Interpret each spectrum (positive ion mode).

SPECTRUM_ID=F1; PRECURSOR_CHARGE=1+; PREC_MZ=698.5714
(416.316, 100) = C26H42NO3+
(417.321, 46)
(341.280, 20)
(323.276, 17)
(191.144, 13) = C13H19O+
(241.198, 11)
(76.041, 11)
(121.101, 9) = C9H13+
(145.095, 8)
(430.334, 8)
(157.100, 8) = C12H13+
(599.458, 7)
(175.148, 6) = C13H19+
(342.289, 6)
Assignment: The ion is C44H76NO5+. Likely class: Steroids and steroid derivatives. It comes off at 7.2 min.

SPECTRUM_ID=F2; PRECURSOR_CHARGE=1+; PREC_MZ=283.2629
(265.253, 100) = C18H33O+ (H2O lost)
(247.242, 88) = C18H31+ (2 H2O lost)
(283.263, 26) = precursor
(266.256, 23)
(163.148, 23)
(167.142, 21) = C11H19O+
(191.179, 20)
(195.175, 19) = C13H23O+ (C5H12O lost)
(177.164, 19)
(181.159, 19) = C12H21O+
(135.117, 16) = C10H15+
(97.101, 16) = C7H13+
(149.133, 16) = C11H17+
(153.126, 15)
Assignment: The ion is C18H35O2+. It comes off at 5.4 min.

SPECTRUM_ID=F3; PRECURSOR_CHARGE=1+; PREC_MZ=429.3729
(429.373, 100) = precursor
(165.091, 67) = C10H13O2+
(163.112, 10) = C11H15O+
(219.135, 9)
(205.123, 8) = C13H17O2+
(175.111, 8)
(149.096, 7) = C10H13O+
(233.156, 7)
(166.096, 6)
(191.106, 6) = C12H15O2+
(177.093, 5)
(303.231, 4) = C20H31O2+
(164.084, 4)
(411.359, 3)
Assignment: The ion is C29H49O2+. It comes off at 9.3 min.

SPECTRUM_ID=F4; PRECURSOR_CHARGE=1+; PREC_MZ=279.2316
(279.233, 100) = precursor
(95.086, 52) = C7H11+
(81.071, 43) = C6H9+
(261.220, 18)
(177.165, 17)
(133.100, 16) = C10H13+
(109.102, 15) = C8H13+
(137.132, 14) = C10H17+
(123.117, 13) = C9H15+
(173.139, 12)
(123.080, 11) = C8H11O+
(79.056, 9)
(195.137, 8)
(187.152, 7)
Assignment: The ion is C18H31O2+. It comes off at 6.0 min.

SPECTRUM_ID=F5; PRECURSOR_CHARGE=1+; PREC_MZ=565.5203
(265.253, 100) = C18H33O+
(247.243, 32) = C18H31+
(283.263, 24) = C18H35O2+
(266.257, 20)
(529.503, 17)
(149.132, 12) = C11H17+
(227.202, 11)
(547.507, 10) = C36H67O3+ (H2O lost)
(121.102, 10) = C9H13+
(85.101, 9) = C6H13+
(95.087, 9)
(139.111, 8) = C9H15O+
(153.126, 8)
(135.115, 8)
Assignment: The ion is C36H69O4+. It comes off at 9.1 min.

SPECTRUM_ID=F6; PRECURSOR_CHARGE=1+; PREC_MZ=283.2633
(265.253, 100) = C18H33O+ (H2O lost)
(247.242, 93) = C18H31+ (2 H2O lost)
(163.148, 26)
(167.141, 22)
(177.164, 22)
(181.160, 21)
(266.256, 21)
(149.132, 20) = C11H17+
(283.262, 17) = precursor
(135.117, 16) = C10H15+
(121.102, 15) = C9H13+
(97.102, 15) = C7H13+
(83.086, 15) = C6H11+
(209.190, 15) = C14H25O+ (C4H10O lost)
Assignment: The ion is C18H35O2+. It comes off at 5.5 min.

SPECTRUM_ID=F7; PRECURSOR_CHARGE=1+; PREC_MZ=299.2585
(299.258, 100) = precursor
(141.128, 42) = C9H17O+
(253.253, 40) = C17H33O+ (CH2O2 lost)
(263.238, 26) = C18H31O+ (2 H2O lost)
(281.248, 25) = C18H33O2+ (H2O lost)
(245.226, 14) = C18H29+ (3 H2O lost)
(83.086, 9) = C6H11+
(123.119, 9)
(235.241, 8)
(109.100, 8)
(95.086, 8) = C7H11+
(254.251, 8)
(111.117, 7) = C8H15+
(179.144, 7)
Assignment: The ion is C18H35O3+. Likely class: Fatty Acyls. It comes off at 5.6 min.

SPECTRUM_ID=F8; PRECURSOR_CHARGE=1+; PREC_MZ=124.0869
(124.087, 100) = precursor
(83.060, 6) = C4H7N2+ (C2H3N lost)
(107.055, 6)
Assignment: The ion is C6H10N3+. It comes off at 8.5 min.

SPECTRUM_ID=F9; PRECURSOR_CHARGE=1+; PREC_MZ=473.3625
(357.278, 100) = C24H37O2+
(358.282, 21)
(95.084, 13)
(215.182, 10)
(247.170, 10)
(121.101, 10) = C9H13+
(339.268, 10) = C24H35O+
(221.153, 9) = C14H21O2+
(359.284, 9)
(163.147, 8) = C12H19+
(135.118, 7)
(177.163, 6) = C13H21+
(133.103, 6)
(275.199, 6) = C18H27O2+
Assignment: The ion is C30H49O4+. It comes off at 6.5 min.

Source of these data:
Organism: Homo sapiens
Acquired on: maXis
Method: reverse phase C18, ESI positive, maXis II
Material: feces
Extract: methanol-water (1:1)
Clinical group: healthy
Title: twin study
Tags: fecal, NAFLD, twins
